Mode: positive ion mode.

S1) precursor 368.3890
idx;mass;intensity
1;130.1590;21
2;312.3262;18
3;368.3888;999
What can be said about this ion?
Ion C24H50NO+, likely [M+H]+ of C24H49NO; structure open. Estimated probability 0.99. RT 1373 s.
Candidates for C24H49NO [M+H]+, with the chance of each: N,N-dibutylhexadecanamide, CCCCCCCCCCCCCCCC(=O)N(CCCC)CCCC (39%) | CCCCCCCCCCCCCCCC(=O)N(CC(C)C)CC(C)C (in silico) (7%) | other (54%)
Fragment ions: 368.3888 C24H50NO+ (precursor) | 312.3262 C20H42NO+ | 130.1590 C8H20N+

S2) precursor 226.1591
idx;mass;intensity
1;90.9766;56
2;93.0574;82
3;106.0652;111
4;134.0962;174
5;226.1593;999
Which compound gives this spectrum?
Composition C16H20N+; not identified further. Estimated probability 1.00. RT 1007 s.
Fragment ions: 226.1593 C16H20N+ (precursor) | 134.0962 C9H12N+ | 106.0652 C7H8N+ | 93.0574 C6H7N+•

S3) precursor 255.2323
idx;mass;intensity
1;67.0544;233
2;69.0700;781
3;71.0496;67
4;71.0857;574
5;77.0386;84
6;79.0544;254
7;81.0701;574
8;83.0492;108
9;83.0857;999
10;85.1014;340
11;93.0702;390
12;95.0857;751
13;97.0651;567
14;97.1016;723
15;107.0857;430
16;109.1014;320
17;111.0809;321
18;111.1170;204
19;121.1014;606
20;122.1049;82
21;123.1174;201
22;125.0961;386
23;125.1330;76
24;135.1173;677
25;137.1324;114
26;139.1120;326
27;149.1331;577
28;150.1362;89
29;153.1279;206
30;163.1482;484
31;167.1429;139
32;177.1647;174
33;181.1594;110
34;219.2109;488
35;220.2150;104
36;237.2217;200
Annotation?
Composition C16H31O2+; not identified further. Estimated probability 1.00. RT 1099 s.
Fragment ions: 237.2217 C16H29O+ | 219.2109 C16H27+ | 181.1594 C12H21O+ | 177.1647 C13H21+ | 167.1429 C11H19O+ | 153.1279 C10H17O+ | 139.1120 C9H15O+ | 137.1324 C10H17+ | 135.1173 C10H15+ | 125.1330 C9H17+ | 125.0961 C8H13O+ | 123.1174 C9H15+ | 121.1014 C9H13+ | 111.1170 C8H15+ | 111.0809 C7H11O+ | 109.1014 C8H13+ | 107.0857 C8H11+ | 97.1016 C7H13+ | 97.0651 C6H9O+ | 95.0857 C7H11+ | 93.0702 C7H9+ | 85.1014 C6H13+ | 83.0857 C6H11+ | 83.0492 C5H7O+ | 81.0701 C6H9+ | 79.0544 C6H7+ | 77.0386 C6H5+ | 71.0857 C5H11+ | 71.0496 C4H7O+ | 69.0700 C5H9+ | 67.0544 C5H7+

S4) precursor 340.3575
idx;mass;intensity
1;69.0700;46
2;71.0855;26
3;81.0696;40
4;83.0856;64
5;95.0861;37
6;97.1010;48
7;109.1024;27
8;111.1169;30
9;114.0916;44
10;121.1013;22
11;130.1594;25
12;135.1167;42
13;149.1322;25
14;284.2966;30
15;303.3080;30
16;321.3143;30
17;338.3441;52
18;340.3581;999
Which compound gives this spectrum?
Ion C22H46NO+, likely [M+H]+ of C22H45NO; structure open. Estimated probability 0.97. RT 1307 s.
Candidates for C22H45NO [M+H]+, with the chance of each: N,N-dibutyltetradecanamide, CCCCCCCCCCCCCC(=O)N(CCCC)CCCC (11%) | Docosanamide, CCCCCCCCCCCCCCCCCCCCCC(N)=O (3%) | other (86%)
Fragment ions: 340.3581 C22H46NO+ (precursor) | 149.1322 C11H17+ | 135.1167 C10H15+ | 130.1594 C8H20N+ | 121.1013 C9H13+ | 114.0916 C6H12NO+ | 111.1169 C8H15+ | 97.1010 C7H13+ | 95.0861 C7H11+ | 83.0856 C6H11+ | 81.0696 C6H9+ | 71.0855 C5H11+ | 69.0700 C5H9+

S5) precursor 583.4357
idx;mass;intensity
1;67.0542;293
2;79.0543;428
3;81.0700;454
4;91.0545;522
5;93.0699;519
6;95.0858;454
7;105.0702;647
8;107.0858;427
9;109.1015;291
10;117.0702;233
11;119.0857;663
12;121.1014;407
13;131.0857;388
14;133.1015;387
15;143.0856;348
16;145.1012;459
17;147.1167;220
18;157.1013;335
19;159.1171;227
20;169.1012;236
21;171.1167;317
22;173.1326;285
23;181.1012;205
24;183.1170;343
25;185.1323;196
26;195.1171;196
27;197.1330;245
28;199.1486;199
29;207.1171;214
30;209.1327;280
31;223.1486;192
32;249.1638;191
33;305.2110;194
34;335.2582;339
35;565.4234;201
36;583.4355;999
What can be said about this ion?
Precursor ion composition C37H59O5+; no structure assigned. RT 1240 s.
Fragment ions: 583.4355 C37H59O5+ (precursor) | 565.4234 C37H57O4+ | 335.2582 C21H35O3+ | 305.2110 C19H29O3+ | 249.1638 C19H21+ | 223.1486 C17H19+ | 209.1327 C16H17+ | 207.1171 C16H15+ | 199.1486 C15H19+ | 197.1330 C15H17+ | 195.1171 C15H15+ | 185.1323 C14H17+ | 183.1170 C14H15+ | 181.1012 C14H13+ | 173.1326 C13H17+ | 171.1167 C13H15+ | 169.1012 C13H13+ | 159.1171 C12H15+ | 157.1013 C12H13+ | 147.1167 C11H15+ | 145.1012 C11H13+ | 143.0856 C11H11+ | 133.1015 C10H13+ | 131.0857 C10H11+ | 121.1014 C9H13+ | 119.0857 C9H11+ | 117.0702 C9H9+ | 109.1015 C8H13+ | 107.0858 C8H11+ | 105.0702 C8H9+ | 95.0858 C7H11+ | 93.0699 C7H9+ | 91.0545 C7H7+ | 81.0700 C6H9+ | 79.0543 C6H7+ | 67.0542 C5H7+

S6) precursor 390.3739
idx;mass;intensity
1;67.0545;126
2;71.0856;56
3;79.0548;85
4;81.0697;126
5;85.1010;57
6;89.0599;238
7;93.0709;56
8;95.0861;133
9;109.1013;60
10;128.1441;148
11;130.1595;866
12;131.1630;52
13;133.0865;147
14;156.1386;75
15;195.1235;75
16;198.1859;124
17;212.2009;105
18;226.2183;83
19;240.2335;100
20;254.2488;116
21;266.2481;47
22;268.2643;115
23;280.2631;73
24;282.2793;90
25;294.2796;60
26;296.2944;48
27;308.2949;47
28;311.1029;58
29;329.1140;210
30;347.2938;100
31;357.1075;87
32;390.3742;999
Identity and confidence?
Ion C26H48NO+, likely [M+H]+ of C26H47NO; structure open. Estimated probability 0.96. RT 1283 s.
Candidates for C26H47NO [M+H]+, with the chance of each: N-octyloctadeca-9,12,15-trienamide, CCC=CCC=CCC=CCCCCCCCC(=O)NCCCCCCCC (44%) | CCC=CCC=CCC=CCCCCCCCC(=O)N(CCCC)CCCC (in silico) (3%) | other (53%)
Fragment ions: 390.3742 C26H48NO+ (precursor) | 308.2949 C20H38NO+ | 296.2944 C19H38NO+ | 294.2796 C19H36NO+ | 282.2793 C18H36NO+ | 280.2631 C18H34NO+ | 268.2643 C17H34NO+ | 266.2481 C17H32NO+ | 254.2488 C16H32NO+ | 240.2335 C15H30NO+ | 212.2009 C13H26NO+ | 198.1859 C12H24NO+ | 156.1386 C9H18NO+ | 130.1595 C8H20N+ | 128.1441 C8H18N+ | 109.1013 C8H13+ | 95.0861 C7H11+ | 93.0709 C7H9+ | 85.1010 C6H13+ | 81.0697 C6H9+ | 79.0548 C6H7+ | 71.0856 C5H11+ | 67.0545 C5H7+

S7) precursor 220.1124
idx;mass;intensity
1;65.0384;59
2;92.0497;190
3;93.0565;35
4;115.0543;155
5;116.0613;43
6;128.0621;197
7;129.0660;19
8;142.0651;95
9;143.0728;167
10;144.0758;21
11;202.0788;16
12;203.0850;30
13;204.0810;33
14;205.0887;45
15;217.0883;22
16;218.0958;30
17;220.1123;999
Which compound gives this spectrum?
Composition C16H14N+; not identified further. Estimated probability 1.00. RT 937 s.
Fragment ions: 220.1123 C16H14N+ (precursor) | 205.0887 C15H11N+• | 204.0810 C15H10N+ | 203.0850 C16H11+ | 143.0728 C10H9N+• | 142.0651 C10H8N+ | 128.0621 C10H8+• | 116.0613 C9H8+• | 115.0543 C9H7+ | 93.0565 C6H7N+• | 92.0497 C6H6N+ | 65.0384 C5H5+

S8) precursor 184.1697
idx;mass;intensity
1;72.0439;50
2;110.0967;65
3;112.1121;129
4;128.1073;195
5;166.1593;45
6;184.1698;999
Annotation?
Ion C11H22NO+, likely [M+H]+ of C11H21NO; structure open. Estimated probability 0.95. RT 734 s.
Fragment ions: 184.1698 C11H22NO+ (precursor) | 166.1593 C11H20N+ | 128.1073 C7H14NO+ | 112.1121 C7H14N+ | 110.0967 C7H12N+ | 72.0439 C3H6NO+

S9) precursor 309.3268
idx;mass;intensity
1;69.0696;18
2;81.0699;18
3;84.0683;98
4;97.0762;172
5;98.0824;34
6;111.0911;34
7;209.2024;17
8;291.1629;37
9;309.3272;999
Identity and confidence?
Ion C20H41N2+, likely [M+H]+ of C20H40N2; structure open. Estimated probability 0.97. RT 1041 s.
Candidates for C20H40N2 [M+H]+, with the chance of each: 2-heptadecyl-4,5-dihydro-1H-imidazole, CCCCCCCCCCCCCCCCCC1=NCCN1 (47%) | 2-(15-methylhexadecyl)-4,5-dihydro-1H-imidazole, CC(C)CCCCCCCCCCCCCCC1=NCCN1 (13%) | other (40%)
Fragment ions: 309.3272 C20H41N2+ (precursor) | 209.2024 C13H25N2+ | 111.0911 C6H11N2+ | 97.0762 C5H9N2+ | 81.0699 C6H9+ | 69.0696 C5H9+

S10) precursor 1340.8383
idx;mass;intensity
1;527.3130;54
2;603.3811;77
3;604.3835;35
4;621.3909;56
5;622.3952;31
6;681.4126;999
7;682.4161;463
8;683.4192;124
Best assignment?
No confident match or formula. RT 1185 s.

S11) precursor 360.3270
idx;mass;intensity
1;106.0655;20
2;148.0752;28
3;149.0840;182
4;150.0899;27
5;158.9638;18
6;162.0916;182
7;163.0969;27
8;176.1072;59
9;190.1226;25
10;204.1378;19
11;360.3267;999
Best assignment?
Tentative composition C24H42NO+. Estimated probability 0.66. RT 1303 s.
Fragment ions: 360.3267 C24H42NO+ (precursor) | 204.1378 C13H18NO+ | 190.1226 C12H16NO+ | 176.1072 C11H14NO+ | 162.0916 C10H12NO+ | 149.0840 C9H11NO+• | 148.0752 C9H10NO+ | 106.0655 C7H8N+

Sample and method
Organism: Pseudo-nitzschia multistriata
Acquired on: Bruker Daltonics maXis series
Preparation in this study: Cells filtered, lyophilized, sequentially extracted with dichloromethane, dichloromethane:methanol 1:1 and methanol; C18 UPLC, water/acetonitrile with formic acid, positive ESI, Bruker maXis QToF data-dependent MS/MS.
Material: cell pellet endo-metabolites
Medium: artificial sea water
Project: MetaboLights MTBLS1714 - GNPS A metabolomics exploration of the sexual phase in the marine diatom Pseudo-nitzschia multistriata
